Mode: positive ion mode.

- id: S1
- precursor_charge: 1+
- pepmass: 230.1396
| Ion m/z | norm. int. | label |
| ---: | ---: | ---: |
| 97.075 | 0.044 | C5H9N2+ |
| 104.052 | 0.021 |  |
| 107.060 | 0.161 | C6H7N2+ |
| 108.066 | 0.022 |  |
| 109.076 | 0.024 | C6H9N2+ |
| 117.055 | 0.019 |  |
| 118.970 | 0.018 |  |
| 124.087 | 0.496 | C6H10N3+ |
| 131.057 | 0.033 |  |
| 147.095 | 0.027 |  |
| 148.087 | 0.252 | C8H10N3+ |
| 149.085 | 0.180 |  |
| 150.080 | 0.025 |  |
| 161.091 | 0.021 |  |
| 162.108 | 0.025 |  |
| 172.086 | 0.048 | C10H10N3+ |
| 174.078 | 0.021 | C8H8N5+ |
| 189.114 | 0.178 | C10H13N4+ |
| 190.109 | 0.041 | C9H12N5+ |
| 195.929 | 0.021 |  |
| 213.111 | 0.038 |  |
| 230.140 | 1.000 | C12H16N5+ (precursor) |
Composition C12H16N5+; not identified further. Class: Diazines. Retention time: 12.3 min.

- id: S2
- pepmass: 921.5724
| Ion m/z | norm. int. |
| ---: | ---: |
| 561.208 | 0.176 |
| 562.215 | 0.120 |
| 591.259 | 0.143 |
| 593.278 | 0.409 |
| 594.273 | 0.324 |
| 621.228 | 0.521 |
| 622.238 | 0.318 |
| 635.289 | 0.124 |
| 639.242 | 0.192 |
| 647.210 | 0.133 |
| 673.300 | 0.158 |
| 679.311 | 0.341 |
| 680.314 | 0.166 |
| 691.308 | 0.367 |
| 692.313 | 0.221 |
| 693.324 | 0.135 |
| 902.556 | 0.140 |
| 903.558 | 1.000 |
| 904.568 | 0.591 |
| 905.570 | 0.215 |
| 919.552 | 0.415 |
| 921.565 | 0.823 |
Not annotated. Retention time: 10.2 min.

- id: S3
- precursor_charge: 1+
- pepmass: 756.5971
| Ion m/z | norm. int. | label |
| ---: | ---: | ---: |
| 247.241 | 0.043 | C18H31+ |
| 259.242 | 0.149 | C19H31+ |
| 260.245 | 0.035 |  |
| 276.268 | 1.000 | C19H34N+ |
| 277.271 | 0.218 |  |
| 294.279 | 0.114 | C19H36NO+ |
| 300.289 | 0.163 | C18H38NO2+ |
| 301.292 | 0.036 |  |
| 366.336 | 0.039 |  |
| 378.338 | 0.032 |  |
| 396.347 | 0.106 | C24H46NO3+ |
| 558.523 | 0.155 | C37H68NO2+ |
| 559.527 | 0.064 |  |
| 560.536 | 0.057 |  |
| 576.532 | 0.089 | C37H70NO3+ |
| 577.536 | 0.035 |  |
| 738.584 | 0.035 |  |
C43H82NO9+; most likely C43H81NO9 as [M+H]+. No structure assigned. Class: Sphingolipids. Retention time: 9.3 min.

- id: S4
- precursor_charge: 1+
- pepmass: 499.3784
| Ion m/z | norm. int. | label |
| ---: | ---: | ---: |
| 109.101 | 0.071 | C8H13+ |
| 121.102 | 0.092 | C9H13+ |
| 133.099 | 0.060 |  |
| 135.080 | 0.065 | C9H11O+ |
| 135.117 | 0.096 | C10H15+ |
| 137.132 | 0.060 | C10H17+ |
| 145.100 | 0.068 | C11H13+ |
| 159.115 | 0.069 |  |
| 161.134 | 0.066 |  |
| 175.147 | 0.071 | C13H19+ |
| 187.148 | 0.097 | C14H19+ |
| 189.163 | 0.056 | C14H21+ |
| 215.142 | 0.127 | C15H19O+ |
| 283.204 | 0.066 | C20H27O+ |
| 313.247 | 0.091 |  |
| 403.338 | 0.074 |  |
| 421.345 | 1.000 | C30H45O+ |
| 422.347 | 0.281 |  |
| 439.355 | 0.394 | C30H47O2+ |
| 440.360 | 0.076 |  |
| 461.337 | 0.081 |  |
| 479.348 | 0.051 |  |
Composition C32H51O4+; not identified further. Retention time: 8.3 min.

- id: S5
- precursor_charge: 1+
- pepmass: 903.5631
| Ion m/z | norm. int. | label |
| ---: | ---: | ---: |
| 293.280 | 0.095 |  |
| 531.238 | 0.099 |  |
| 533.254 | 0.440 |  |
| 534.258 | 0.143 |  |
| 575.266 | 0.172 | C35H35N4O4+ |
| 591.259 | 0.344 | C35H35N4O5+ |
| 592.266 | 0.522 | C37H38NO6+ |
| 593.275 | 1.000 | C35H37N4O5+ |
| 594.283 | 0.316 | C37H40NO6+ |
| 608.262 | 0.102 | C37H38NO7+ |
| 609.278 | 0.234 |  |
| 610.269 | 0.127 | C36H38N2O7+• |
| 611.266 | 0.076 |  |
| 867.544 | 0.121 | C55H71N4O5+ |
| 868.581 | 0.070 |  |
| 883.548 | 0.092 |  |
| 884.525 | 0.083 |  |
| 885.549 | 0.491 | C55H73N4O6+ |
| 886.558 | 0.282 | C55H74N4O6+• |
| 887.553 | 0.072 |  |
| 901.555 | 0.224 |  |
| 903.558 | 0.767 |  |
C55H75N4O7+; most likely C55H74N4O7 as [M+H]+. No structure assigned. Class: Tetrapyrroles and derivatives. Retention time: 9.5 min.

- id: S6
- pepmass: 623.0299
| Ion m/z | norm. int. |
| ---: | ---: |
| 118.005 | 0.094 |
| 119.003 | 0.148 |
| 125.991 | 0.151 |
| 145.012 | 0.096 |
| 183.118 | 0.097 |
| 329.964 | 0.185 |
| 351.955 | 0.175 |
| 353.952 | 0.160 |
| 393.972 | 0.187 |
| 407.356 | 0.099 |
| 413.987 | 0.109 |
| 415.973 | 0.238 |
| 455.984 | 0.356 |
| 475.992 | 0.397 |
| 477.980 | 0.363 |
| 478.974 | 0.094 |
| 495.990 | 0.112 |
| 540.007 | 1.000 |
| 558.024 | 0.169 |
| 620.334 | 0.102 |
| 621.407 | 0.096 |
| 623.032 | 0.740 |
Unknown. Retention time: 11.8 min.

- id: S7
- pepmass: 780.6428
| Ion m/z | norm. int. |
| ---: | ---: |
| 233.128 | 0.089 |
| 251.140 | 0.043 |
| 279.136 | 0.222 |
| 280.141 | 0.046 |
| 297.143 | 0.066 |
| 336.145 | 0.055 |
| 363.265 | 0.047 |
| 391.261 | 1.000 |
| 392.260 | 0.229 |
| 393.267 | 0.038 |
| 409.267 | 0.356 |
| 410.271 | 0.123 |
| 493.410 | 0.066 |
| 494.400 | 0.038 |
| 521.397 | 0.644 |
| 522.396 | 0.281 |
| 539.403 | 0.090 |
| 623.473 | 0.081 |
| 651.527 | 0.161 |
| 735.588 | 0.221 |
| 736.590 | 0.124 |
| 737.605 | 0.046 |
Not annotated. Retention time: 9.9 min.

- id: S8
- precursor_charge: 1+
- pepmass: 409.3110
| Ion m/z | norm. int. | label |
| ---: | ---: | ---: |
| 145.104 | 0.346 |  |
| 147.118 | 0.328 | C11H15+ |
| 157.101 | 0.434 | C12H13+ |
| 173.097 | 1.000 | C12H13O+ |
| 183.117 | 0.789 | C14H15+ |
| 185.132 | 0.428 | C14H17+ |
| 187.114 | 0.414 |  |
| 191.107 | 0.657 | C12H15O2+ |
| 195.117 | 0.948 | C15H15+ |
| 197.130 | 0.712 |  |
| 209.129 | 0.328 |  |
| 211.147 | 0.387 | C16H19+ |
| 223.147 | 0.377 |  |
| 237.164 | 0.600 | C18H21+ |
| 238.168 | 0.318 |  |
| 247.150 | 0.432 |  |
| 265.157 | 0.330 | C19H21O+ |
| 267.173 | 0.556 | C19H23O+ |
| 283.168 | 0.350 | C19H23O2+ |
| 363.304 | 0.682 | C27H39+ |
| 391.301 | 0.437 | C28H39O+ |
| 409.309 | 0.506 | C28H41O2+ (precursor) |
Composition C28H41O2+; not identified further. Retention time: 8.0 min.

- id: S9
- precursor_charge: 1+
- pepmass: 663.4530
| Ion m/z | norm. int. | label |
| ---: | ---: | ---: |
| 383.137 | 0.112 |  |
| 439.203 | 0.368 | C26H32O4P+ |
| 440.213 | 0.096 |  |
| 495.265 | 1.000 | C30H40O4P+ |
| 496.266 | 0.366 |  |
| 497.271 | 0.106 |  |
| 551.330 | 0.530 | C34H48O4P+ |
| 552.332 | 0.260 |  |
| 553.337 | 0.038 |  |
| 607.391 | 0.201 | C38H56O4P+ |
| 608.386 | 0.055 |  |
| 663.450 | 0.051 | C42H64O4P+ (precursor) |
Neutral formula C42H63O4P ([M+H]+); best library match Tris(2,4-di-tert-butylphenyl)phosphate, SMILES c1c(C(C)(C)C)ccc(OP(=O)(Oc2ccc(C(C)(C)C)cc2C(C)(C)C)Oc2ccc(C(C)(C)C)cc2C(C)(C)C)c1C(C)(C)C. (Organic phosphoric acids and derivatives). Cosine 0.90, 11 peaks. Retention time: 10.3 min.

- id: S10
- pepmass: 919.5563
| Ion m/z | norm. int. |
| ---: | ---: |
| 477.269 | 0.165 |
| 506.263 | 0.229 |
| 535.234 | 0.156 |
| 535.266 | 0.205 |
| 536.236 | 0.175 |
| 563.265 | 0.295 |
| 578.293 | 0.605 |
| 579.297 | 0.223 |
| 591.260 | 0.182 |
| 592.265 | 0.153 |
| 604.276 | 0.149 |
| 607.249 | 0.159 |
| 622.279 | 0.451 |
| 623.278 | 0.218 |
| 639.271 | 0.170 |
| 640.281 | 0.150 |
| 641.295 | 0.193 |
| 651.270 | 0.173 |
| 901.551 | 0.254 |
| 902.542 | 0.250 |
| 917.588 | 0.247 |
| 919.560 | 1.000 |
No confident match or formula. Retention time: 10.5 min.

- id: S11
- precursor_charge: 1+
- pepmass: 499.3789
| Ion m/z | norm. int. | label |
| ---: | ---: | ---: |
| 109.101 | 0.033 |  |
| 133.101 | 0.081 | C10H13+ |
| 135.118 | 0.032 |  |
| 147.117 | 0.043 | C11H15+ |
| 149.133 | 0.057 | C11H17+ |
| 159.119 | 0.031 |  |
| 173.132 | 0.031 |  |
| 175.149 | 0.046 | C13H19+ |
| 187.149 | 0.065 |  |
| 189.165 | 0.063 |  |
| 215.142 | 0.077 | C15H19O+ |
| 217.158 | 0.040 |  |
| 283.204 | 0.063 |  |
| 403.338 | 0.063 |  |
| 421.347 | 1.000 | C30H45O+ |
| 422.348 | 0.321 |  |
| 423.351 | 0.049 |  |
| 439.357 | 0.295 | C30H47O2+ |
| 440.361 | 0.086 |  |
Composition C32H51O4+; not identified further. Retention time: 8.3 min.

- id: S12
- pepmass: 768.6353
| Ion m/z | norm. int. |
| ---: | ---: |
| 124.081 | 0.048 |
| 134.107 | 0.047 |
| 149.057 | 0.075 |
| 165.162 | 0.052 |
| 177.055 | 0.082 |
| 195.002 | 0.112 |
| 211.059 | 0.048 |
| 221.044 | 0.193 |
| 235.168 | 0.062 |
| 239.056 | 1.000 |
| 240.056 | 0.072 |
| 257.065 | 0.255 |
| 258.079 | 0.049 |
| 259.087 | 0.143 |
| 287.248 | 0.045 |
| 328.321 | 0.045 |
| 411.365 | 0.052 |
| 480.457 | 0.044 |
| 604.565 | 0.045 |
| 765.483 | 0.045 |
Unassigned. Retention time: 10.9 min.

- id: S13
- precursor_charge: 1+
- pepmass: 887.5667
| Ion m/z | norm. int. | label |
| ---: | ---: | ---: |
| 533.249 | 0.155 | C30H35N3O6+• |
| 534.260 | 0.044 | C30H36N3O6+ |
| 549.217 | 0.085 |  |
| 592.266 | 0.176 | C37H38NO6+ |
| 593.273 | 1.000 | C35H37N4O5+ |
| 594.277 | 0.376 |  |
| 595.285 | 0.078 |  |
| 609.236 | 0.069 |  |
| 869.562 | 0.094 |  |
| 870.559 | 0.071 |  |
| 885.552 | 0.041 |  |
| 885.652 | 0.031 |  |
| 887.569 | 0.171 | C55H75N4O6+ (precursor) |
C55H75N4O6+; most likely C55H74N4O6 as [M+H]+. No structure assigned. Class: Tetrapyrroles and derivatives. Retention time: 10.3 min.

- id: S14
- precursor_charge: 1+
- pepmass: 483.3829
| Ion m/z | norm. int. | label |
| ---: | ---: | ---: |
| 95.086 | 0.293 | C7H11+ |
| 109.101 | 0.430 | C8H13+ |
| 121.103 | 0.272 |  |
| 123.116 | 0.334 | C9H15+ |
| 133.101 | 0.268 | C10H13+ |
| 135.118 | 0.295 |  |
| 147.116 | 0.387 | C11H15+ |
| 159.117 | 0.330 | C12H15+ |
| 173.132 | 0.604 | C13H17+ |
| 175.148 | 0.633 | C13H19+ |
| 177.163 | 0.521 | C13H21+ |
| 189.165 | 0.341 | C14H21+ |
| 191.179 | 0.381 | C14H23+ |
| 199.149 | 0.353 | C15H19+ |
| 201.163 | 0.391 | C15H21+ |
| 205.195 | 0.528 | C15H25+ |
| 217.158 | 0.956 | C15H21O+ |
| 219.175 | 1.000 | C15H23O+ |
| 405.352 | 0.574 | C30H45+ |
| 423.362 | 0.629 | C30H47O+ |
| 480.353 | 0.303 |  |
| 481.330 | 0.323 |  |
C32H51O3+; most likely C32H50O3 as [M+H]+. No structure assigned. Class: Prenol lipids. Retention time: 8.5 min.

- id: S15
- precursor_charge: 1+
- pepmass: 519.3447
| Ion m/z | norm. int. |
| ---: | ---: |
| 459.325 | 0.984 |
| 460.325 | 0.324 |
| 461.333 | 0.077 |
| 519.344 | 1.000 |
Composition C32H48NaO4+; not identified further. Another ion of the same compound would help confirm this. Retention time: 8.0 min.

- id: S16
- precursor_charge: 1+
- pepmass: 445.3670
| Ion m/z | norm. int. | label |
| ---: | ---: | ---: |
| 107.085 | 0.697 | C8H11+ |
| 109.102 | 0.571 | C8H13+ |
| 119.085 | 0.613 | C9H11+ |
| 121.101 | 0.552 | C9H13+ |
| 133.101 | 0.488 | C10H13+ |
| 135.118 | 0.630 |  |
| 145.101 | 0.690 | C11H13+ |
| 147.117 | 0.765 | C11H15+ |
| 149.131 | 0.498 | C11H17+ |
| 157.101 | 0.507 | C12H13+ |
| 159.117 | 0.646 | C12H15+ |
| 173.098 | 0.625 |  |
| 175.111 | 0.653 | C12H15O+ |
| 191.107 | 0.529 | C12H15O2+ |
| 191.179 | 0.497 | C14H23+ |
| 199.149 | 0.516 |  |
| 211.148 | 0.508 | C16H19+ |
| 251.179 | 0.581 |  |
| 269.190 | 0.846 |  |
| 287.200 | 0.985 | C19H27O2+ |
| 409.349 | 0.628 |  |
| 427.358 | 1.000 | C29H47O2+ |
Composition C29H49O3+; not identified further. Retention time: 8.3 min.

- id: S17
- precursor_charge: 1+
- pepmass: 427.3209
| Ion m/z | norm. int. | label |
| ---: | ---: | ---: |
| 107.085 | 0.536 | C8H11+ |
| 109.101 | 0.608 | C8H13+ |
| 121.101 | 0.818 | C9H13+ |
| 131.084 | 0.280 |  |
| 133.101 | 0.546 | C10H13+ |
| 135.118 | 0.737 | C10H15+ |
| 145.100 | 0.422 | C11H13+ |
| 147.116 | 0.533 | C11H15+ |
| 149.133 | 0.396 | C11H17+ |
| 159.117 | 0.382 | C12H15+ |
| 161.133 | 0.347 | C12H17+ |
| 175.148 | 0.696 | C13H19+ |
| 177.164 | 0.702 | C13H21+ |
| 185.131 | 0.284 |  |
| 187.147 | 0.316 | C14H19+ |
| 189.164 | 0.702 | C14H21+ |
| 191.179 | 0.359 | C14H23+ |
| 201.163 | 0.421 | C15H21+ |
| 203.179 | 1.000 | C15H23+ |
| 205.196 | 0.281 |  |
| 215.179 | 0.363 | C16H23+ |
| 217.195 | 0.928 |  |
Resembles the [M+H]+ spectrum of Betulonic acid (C=C(C)C1CCC2(C(=O)O)CCC3(C)C(CCC4C5(C)CCC(=O)C(C)(C)C5CCC43C)C12, m/z 455.3520); the precursor differs by -C2H4. So [M+H]+ of C28H42O3. The link is tentative. Retention time: 8.0 min.

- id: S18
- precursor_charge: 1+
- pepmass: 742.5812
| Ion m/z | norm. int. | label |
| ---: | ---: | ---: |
| 259.242 | 0.144 | C19H31+ |
| 260.244 | 0.035 |  |
| 262.252 | 0.050 | C18H32N+ |
| 276.268 | 1.000 | C19H34N+ |
| 277.271 | 0.222 |  |
| 286.273 | 0.190 | C17H36NO2+ |
| 287.277 | 0.032 |  |
| 290.283 | 0.040 | C20H36N+ |
| 294.278 | 0.097 | C19H36NO+ |
| 352.319 | 0.041 |  |
| 364.320 | 0.041 | C23H42NO2+ |
| 382.331 | 0.098 | C23H44NO3+ |
| 383.334 | 0.031 |  |
| 544.508 | 0.145 | C36H66NO2+ |
| 545.510 | 0.070 |  |
| 546.520 | 0.055 |  |
| 562.517 | 0.085 | C36H68NO3+ |
| 563.520 | 0.032 |  |
| 724.569 | 0.035 |  |
Lipid HexCer 36:2;O3 (C42H79NO9, [M+H]+); chains and positions are not fixed. Retention time: 9.0 min.

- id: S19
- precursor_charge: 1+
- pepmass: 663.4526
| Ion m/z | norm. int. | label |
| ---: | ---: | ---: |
| 327.079 | 0.034 |  |
| 383.139 | 0.093 | C22H24O4P+ |
| 439.203 | 0.365 | C26H32O4P+ |
| 440.206 | 0.113 |  |
| 495.266 | 1.000 | C30H40O4P+ |
| 496.269 | 0.355 |  |
| 497.271 | 0.061 |  |
| 551.329 | 0.435 | C34H48O4P+ |
| 552.332 | 0.216 |  |
| 553.335 | 0.037 |  |
| 607.392 | 0.184 | C38H56O4P+ |
| 608.398 | 0.068 |  |
| 663.456 | 0.057 | C42H64O4P+ (precursor) |
[M+H]+, C42H63O4P, C(C)(C)(C)c1cc(C(C)(C)C)ccc1OP(=O)(Oc1ccc(C(C)(C)C)cc1C(C)(C)C)Oc1ccc(C(C)(C)C)cc1C(C)(C)C, Tris(2,4-di-tert-butylphenyl)phosphate [level 2]. Belongs to Organic acids and derivatives > Organic phosphoric acids and derivatives. Retention time: 10.3 min.

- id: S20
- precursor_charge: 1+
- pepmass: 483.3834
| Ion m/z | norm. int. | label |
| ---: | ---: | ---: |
| 95.086 | 0.034 |  |
| 109.102 | 0.033 |  |
| 119.085 | 0.031 |  |
| 135.114 | 0.049 |  |
| 161.130 | 0.053 |  |
| 175.148 | 0.108 | C13H19+ |
| 177.164 | 0.334 | C13H21+ |
| 178.167 | 0.096 |  |
| 189.166 | 0.044 |  |
| 191.178 | 0.067 |  |
| 201.162 | 0.059 |  |
| 203.179 | 0.031 |  |
| 219.174 | 1.000 | C15H23O+ |
| 220.179 | 0.185 |  |
| 233.190 | 0.039 |  |
| 483.378 | 0.071 |  |
Composition C32H51O3+; not identified further. Retention time: 8.6 min.

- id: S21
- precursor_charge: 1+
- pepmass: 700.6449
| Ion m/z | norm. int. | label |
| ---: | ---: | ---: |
| 98.071 | 0.048 |  |
| 121.095 | 0.050 |  |
| 167.057 | 0.055 |  |
| 247.245 | 0.054 |  |
| 252.270 | 0.110 |  |
| 254.289 | 0.050 |  |
| 264.269 | 0.445 | C18H34N+ |
| 265.252 | 0.248 | C18H33O+ |
| 282.277 | 1.000 | C18H36NO+ |
| 283.283 | 0.102 |  |
| 300.289 | 0.395 | C18H38NO2+ |
| 314.303 | 0.046 |  |
| 318.303 | 0.103 |  |
| 340.286 | 0.109 | C20H38NO3+ |
| 347.334 | 0.094 |  |
| 358.295 | 0.070 | C20H40NO4+ |
| 578.525 | 0.073 |  |
| 646.613 | 0.090 | C42H80NO3+ |
| 664.623 | 0.144 | C42H82NO4+ |
| 665.619 | 0.055 |  |
| 682.635 | 0.246 | C42H84NO5+ |
| 683.632 | 0.070 |  |
C42H86NO6+; most likely C42H85NO6 as [M+H]+. No structure assigned. Class: Sphingolipids. Retention time: 11.6 min.

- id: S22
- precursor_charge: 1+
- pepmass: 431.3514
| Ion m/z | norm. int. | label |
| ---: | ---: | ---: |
| 137.059 | 0.153 | C8H9O2+ |
| 151.076 | 0.426 | C9H11O2+ |
| 161.059 | 0.069 | C10H9O2+ |
| 165.055 | 0.224 | C9H9O3+ |
| 165.091 | 0.142 | C10H13O2+ |
| 167.070 | 1.000 | C9H11O3+ |
| 168.074 | 0.079 |  |
| 175.075 | 0.095 | C11H11O2+ |
| 177.091 | 0.084 | C11H13O2+ |
| 179.070 | 0.134 | C10H11O3+ |
| 179.106 | 0.082 | C11H15O2+ |
| 181.085 | 0.060 | C10H13O3+ |
| 189.090 | 0.139 | C12H13O2+ |
| 191.106 | 0.053 | C12H15O2+ |
| 192.076 | 0.048 |  |
| 193.085 | 0.226 | C11H13O3+ |
| 203.106 | 0.108 | C13H15O2+ |
| 207.101 | 0.215 | C12H15O3+ |
| 217.123 | 0.066 | C14H17O2+ |
| 221.117 | 0.122 | C13H17O3+ |
| 231.137 | 0.049 | C15H19O2+ |
| 431.351 | 0.088 | C28H47O3+ (precursor) |
Ion formula probably C28H47O3+. Retention time: 9.2 min.

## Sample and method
Organism or sample type: Atta texana
Mass spectrometer: maXis
Extract: dichloromethane-methanol (2:1)
Material: fungus garden
Setting: fungus garden layer B
Method: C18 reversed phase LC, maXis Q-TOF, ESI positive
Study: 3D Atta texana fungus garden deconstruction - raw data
